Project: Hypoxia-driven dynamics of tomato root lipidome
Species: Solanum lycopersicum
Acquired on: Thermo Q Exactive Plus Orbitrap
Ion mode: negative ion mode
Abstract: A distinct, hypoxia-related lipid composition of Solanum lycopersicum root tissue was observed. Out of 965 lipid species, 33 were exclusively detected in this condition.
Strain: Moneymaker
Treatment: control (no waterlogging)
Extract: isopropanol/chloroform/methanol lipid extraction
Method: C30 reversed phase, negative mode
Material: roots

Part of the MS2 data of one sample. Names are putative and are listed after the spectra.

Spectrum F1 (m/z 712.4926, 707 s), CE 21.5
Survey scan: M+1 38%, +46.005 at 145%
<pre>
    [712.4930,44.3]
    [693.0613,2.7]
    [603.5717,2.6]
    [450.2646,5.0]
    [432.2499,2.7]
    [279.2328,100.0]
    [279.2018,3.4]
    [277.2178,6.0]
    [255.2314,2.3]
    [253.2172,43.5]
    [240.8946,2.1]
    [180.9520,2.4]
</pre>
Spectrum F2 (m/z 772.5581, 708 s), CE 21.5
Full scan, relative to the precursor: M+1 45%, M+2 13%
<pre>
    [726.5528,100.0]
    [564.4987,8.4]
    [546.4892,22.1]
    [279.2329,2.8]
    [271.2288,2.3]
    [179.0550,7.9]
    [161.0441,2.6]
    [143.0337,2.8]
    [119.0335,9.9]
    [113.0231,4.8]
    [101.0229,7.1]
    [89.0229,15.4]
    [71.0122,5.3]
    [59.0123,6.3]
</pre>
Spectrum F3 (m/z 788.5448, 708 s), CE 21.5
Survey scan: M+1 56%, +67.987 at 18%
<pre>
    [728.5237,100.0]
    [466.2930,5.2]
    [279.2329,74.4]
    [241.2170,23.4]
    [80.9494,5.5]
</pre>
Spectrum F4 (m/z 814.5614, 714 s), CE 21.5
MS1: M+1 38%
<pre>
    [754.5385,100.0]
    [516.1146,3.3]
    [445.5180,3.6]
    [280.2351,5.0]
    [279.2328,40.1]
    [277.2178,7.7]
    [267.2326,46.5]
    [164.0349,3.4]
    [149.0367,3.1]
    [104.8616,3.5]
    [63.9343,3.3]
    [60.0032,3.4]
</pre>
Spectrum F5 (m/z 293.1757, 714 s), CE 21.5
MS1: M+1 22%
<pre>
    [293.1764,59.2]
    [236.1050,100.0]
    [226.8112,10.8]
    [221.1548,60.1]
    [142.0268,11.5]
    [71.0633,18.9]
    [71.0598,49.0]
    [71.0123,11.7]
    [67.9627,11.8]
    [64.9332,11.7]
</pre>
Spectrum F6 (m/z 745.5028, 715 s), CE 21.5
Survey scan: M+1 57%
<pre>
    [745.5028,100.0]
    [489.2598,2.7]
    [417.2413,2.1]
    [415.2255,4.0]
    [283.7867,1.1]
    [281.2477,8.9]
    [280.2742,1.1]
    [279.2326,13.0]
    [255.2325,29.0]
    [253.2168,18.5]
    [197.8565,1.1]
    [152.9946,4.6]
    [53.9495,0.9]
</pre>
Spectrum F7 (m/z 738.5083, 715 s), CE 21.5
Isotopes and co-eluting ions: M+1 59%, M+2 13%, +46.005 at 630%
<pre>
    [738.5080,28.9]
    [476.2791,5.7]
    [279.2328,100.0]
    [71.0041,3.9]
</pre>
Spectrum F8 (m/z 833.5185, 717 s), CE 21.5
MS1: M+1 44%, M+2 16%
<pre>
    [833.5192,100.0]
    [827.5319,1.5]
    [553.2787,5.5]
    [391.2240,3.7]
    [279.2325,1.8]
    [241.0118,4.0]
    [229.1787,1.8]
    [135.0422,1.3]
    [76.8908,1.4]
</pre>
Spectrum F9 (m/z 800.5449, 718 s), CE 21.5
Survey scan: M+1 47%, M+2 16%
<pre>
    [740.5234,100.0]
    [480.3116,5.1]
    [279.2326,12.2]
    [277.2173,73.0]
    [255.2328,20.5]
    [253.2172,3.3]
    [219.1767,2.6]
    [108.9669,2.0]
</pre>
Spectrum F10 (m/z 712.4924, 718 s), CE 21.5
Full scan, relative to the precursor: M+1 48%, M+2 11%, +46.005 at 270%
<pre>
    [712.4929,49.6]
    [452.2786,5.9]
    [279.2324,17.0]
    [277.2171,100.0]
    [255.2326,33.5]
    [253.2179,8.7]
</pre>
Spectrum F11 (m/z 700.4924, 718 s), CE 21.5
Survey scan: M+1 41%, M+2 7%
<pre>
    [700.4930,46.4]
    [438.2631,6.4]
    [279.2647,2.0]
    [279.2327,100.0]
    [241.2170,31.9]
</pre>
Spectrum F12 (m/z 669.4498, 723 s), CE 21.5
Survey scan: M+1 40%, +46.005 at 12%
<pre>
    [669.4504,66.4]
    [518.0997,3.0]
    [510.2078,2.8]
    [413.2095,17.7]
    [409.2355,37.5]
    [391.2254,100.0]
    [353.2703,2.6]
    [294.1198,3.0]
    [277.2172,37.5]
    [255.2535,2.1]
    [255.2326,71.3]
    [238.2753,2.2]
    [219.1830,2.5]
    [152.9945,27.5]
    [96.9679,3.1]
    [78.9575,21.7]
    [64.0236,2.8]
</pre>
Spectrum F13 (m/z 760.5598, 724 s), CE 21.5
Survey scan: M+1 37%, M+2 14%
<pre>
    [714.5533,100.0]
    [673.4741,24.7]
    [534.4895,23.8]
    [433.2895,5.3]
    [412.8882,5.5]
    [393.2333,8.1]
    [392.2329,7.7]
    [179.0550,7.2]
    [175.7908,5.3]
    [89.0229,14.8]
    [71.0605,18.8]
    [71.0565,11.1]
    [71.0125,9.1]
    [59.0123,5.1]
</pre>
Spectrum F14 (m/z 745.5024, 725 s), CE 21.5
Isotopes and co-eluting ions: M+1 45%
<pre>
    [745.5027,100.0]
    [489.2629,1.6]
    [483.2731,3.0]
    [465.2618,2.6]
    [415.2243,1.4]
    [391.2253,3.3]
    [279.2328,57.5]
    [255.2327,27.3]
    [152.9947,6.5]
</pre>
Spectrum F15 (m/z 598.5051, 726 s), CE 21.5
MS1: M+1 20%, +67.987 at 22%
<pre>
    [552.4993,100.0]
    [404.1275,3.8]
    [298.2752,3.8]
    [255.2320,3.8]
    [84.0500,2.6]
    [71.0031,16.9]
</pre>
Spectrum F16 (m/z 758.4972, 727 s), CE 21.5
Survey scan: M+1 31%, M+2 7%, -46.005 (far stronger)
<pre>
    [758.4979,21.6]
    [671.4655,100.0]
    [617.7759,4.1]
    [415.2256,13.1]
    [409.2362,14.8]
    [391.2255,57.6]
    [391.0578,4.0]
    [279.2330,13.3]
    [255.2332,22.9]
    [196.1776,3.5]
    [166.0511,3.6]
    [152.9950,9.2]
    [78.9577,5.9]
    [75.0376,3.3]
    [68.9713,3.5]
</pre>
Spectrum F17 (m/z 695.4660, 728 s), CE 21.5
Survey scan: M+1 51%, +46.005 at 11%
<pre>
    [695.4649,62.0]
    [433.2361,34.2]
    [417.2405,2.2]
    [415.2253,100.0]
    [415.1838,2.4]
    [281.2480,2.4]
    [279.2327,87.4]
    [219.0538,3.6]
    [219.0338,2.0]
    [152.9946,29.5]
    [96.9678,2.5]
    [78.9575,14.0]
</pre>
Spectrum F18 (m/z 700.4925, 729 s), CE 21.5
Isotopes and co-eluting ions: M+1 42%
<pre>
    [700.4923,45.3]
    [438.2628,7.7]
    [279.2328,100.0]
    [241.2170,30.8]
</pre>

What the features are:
F1 (712.4926): Likely formula C39H72NO8P ([M-H]-, ion C39H71NO8P-). Class: Glycerophospholipids.
Annotated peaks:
- 253.2172 C16H29O2-
- 277.2178 C18H29O2-
- 279.2328 C18H31O2-
- 712.4930 C39H71NO8P- precursor
F2 (772.5581): The ion is C42H78NO11-. Class: Sphingolipids.
Annotated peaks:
- 179.0550 C6H11O6-
- 546.4892 C35H64NO3-
- 564.4987 C35H66NO4-
- 726.5528 C41H76NO9- (CH2O2 lost)
F3 (788.5448): Level 3: PC 15:0_18:2 | C41H78NO8P | [M+HCOO]-.
Annotated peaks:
- 241.2170 C15H29O2-
- 279.2329 C18H31O2-
- 466.2930 C22H45NO7P-
- 728.5237 C40H75NO8P- (C2H4O2 lost)
F4 (814.5614): [M+HCOO]- of PC 17:1_18:2, C43H80NO8P (rule-based lipid annotation).
Annotated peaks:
- 267.2326 C17H31O2-
- 277.2178 C18H29O2-
- 279.2328 C18H31O2-
- 754.5385 C42H77NO8P- (C2H4O2 lost)
F5 (293.1757): Likely formula C17H26O4 ([M-H]-, ion C17H25O4-).
Annotated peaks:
- 142.0268 C6H6O4-•
- 221.1548 C14H21O2- (C3H4O2 lost)
- 236.1050 C13H16O4-•
- 293.1764 C17H25O4- precursor
F6 (745.5028): Level 3: PG 34:2 | C40H75O10P | [M-H]-.
Annotated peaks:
- 253.2168 C16H29O2-
- 255.2325 C16H31O2-
- 279.2326 C18H31O2-
- 281.2477 C18H33O2-
- 415.2255 C21H36O6P-
- 417.2413 C21H38O6P-
- 745.5028 C40H74O10P- precursor
F7 (738.5083): Level 3: PE 18:2_18:2 | C41H74NO8P | [M-H]-.
Annotated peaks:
- 279.2328 C18H31O2-
- 476.2791 C23H43NO7P-
- 738.5080 C41H73NO8P- precursor
F8 (833.5185): The ion is C43H78O13P-. Class: Glycerophospholipids.
Annotated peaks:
- 241.0118 C6H10O8P-
- 279.2325 C18H31O2-
- 553.2787 C25H46O11P-
- 833.5192 C43H78O13P- precursor
F9 (800.5449): Lipid: PC 16:0_18:3 (C42H78NO8P, [M+HCOO]-).
Annotated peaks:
- 255.2328 C16H31O2-
- 277.2173 C18H29O2-
- 279.2326 C18H31O2-
- 740.5234 C41H75NO8P- (C2H4O2 lost)
F10 (712.4924): phosphatidylethanolamine; PE 16:0_18:3; C39H72NO8P; [M-H]-.
Annotated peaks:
- 253.2179 C16H29O2-
- 255.2326 C16H31O2-
- 277.2171 C18H29O2-
- 279.2324 C18H31O2-
- 452.2786 C21H43NO7P-
- 712.4929 C39H71NO8P- precursor
F11 (700.4924): Level 3: PE 15:0_18:2 | C38H72NO8P | [M-H]-.
Annotated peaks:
- 241.2170 C15H29O2-
- 279.2327 C18H31O2-
- 438.2631 C20H41NO7P-
- 700.4930 C38H71NO8P- precursor
F12 (669.4498): Fragments are those of a phosphatidic acid. Mass fits PA 16:0_18:3, C37H67O8P, as [M-H]-.
Annotated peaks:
- 255.2326 C16H31O2-
- 277.2172 C18H29O2-
- 391.2254 C19H36O6P-
- 409.2355 C19H38O7P-
- 413.2095 C21H34O6P-
- 669.4504 C37H66O8P- precursor
F13 (760.5598): The ion is C41H78NO11-.
Annotated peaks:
- 179.0550 C6H11O6-
- 534.4895 C34H64NO3-
- 714.5533 C40H76NO9- (CH2O2 lost)
F14 (745.5024): Lipid: PG 16:0_18:2 (C40H75O10P, [M-H]-). Double-bond positions are not determined.
Annotated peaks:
- 255.2327 C16H31O2-
- 279.2328 C18H31O2-
- 391.2253 C19H36O6P-
- 465.2618 C22H42O8P-
- 483.2731 C22H44O9P-
- 745.5027 C40H74O10P- precursor
F15 (598.5051): The ion is C35H68NO6-.
Annotated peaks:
- 552.4993 C34H66NO4- (CH2O2 lost)
F16 (758.4972): phosphatidylserine; PS 16:0_18:2; C40H74NO10P; [M-H]-.
Annotated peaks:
- 152.9950 C3H6O5P-
- 255.2332 C16H31O2-
- 279.2330 C18H31O2-
- 391.2255 C19H36O6P-
- 409.2362 C19H38O7P-
- 415.2256 C21H36O6P-
- 671.4655 C37H68O8P- (C3H5NO2 lost)
- 758.4979 C40H73NO10P- precursor
F17 (695.4660): phosphatidic acid; PA 18:2_18:2; C39H69O8P; [M-H]-.
Annotated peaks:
- 279.2327 C18H31O2-
- 415.2253 C21H36O6P-
- 433.2361 C21H38O7P-
- 695.4649 C39H68O8P- precursor
F18 (700.4925): [M-H]- of PE 15:0_18:2, C38H72NO8P (rule-based lipid annotation).
Annotated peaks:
- 241.2170 C15H29O2-
- 279.2328 C18H31O2-
- 438.2628 C20H41NO7P-
- 700.4923 C38H71NO8P- precursor
